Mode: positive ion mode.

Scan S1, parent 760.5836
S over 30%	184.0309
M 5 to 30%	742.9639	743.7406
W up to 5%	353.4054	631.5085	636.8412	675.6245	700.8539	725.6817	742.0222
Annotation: Ion formula C42H83NO8P+; adduct and structure open. Class: Glycerophospholipids. Estimated probability 0.92. Retention time: 4750 s.

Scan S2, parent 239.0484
S over 30%	138.0005 [C6H4NOS+]	162.0005	179.0271 [C8H7N2OS+ (loss of C2H4O2)]	180.9952 [C8H5O3S+ (loss of C2H6N2)]
M 5 to 30%	116.9679	138.9845	156.0110 [C6H6NO2S+ (loss of C4H5NO)]	180.0109 [C8H6NO2S+ (loss of C2H5NO)]	196.0389	197.0391 [C8H9N2O2S+ (loss of C2H2O)]
Annotation: Level 4: C10H10N2O3S | [M+H]+. Retention time: 5399 s.

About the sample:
Organism: Homo sapiens
Acquired on: LTQ Orbitrap Velos
Material: primary lung fibroblasts
Time: 0 h
Treatment: mock infection (no virus)
Method: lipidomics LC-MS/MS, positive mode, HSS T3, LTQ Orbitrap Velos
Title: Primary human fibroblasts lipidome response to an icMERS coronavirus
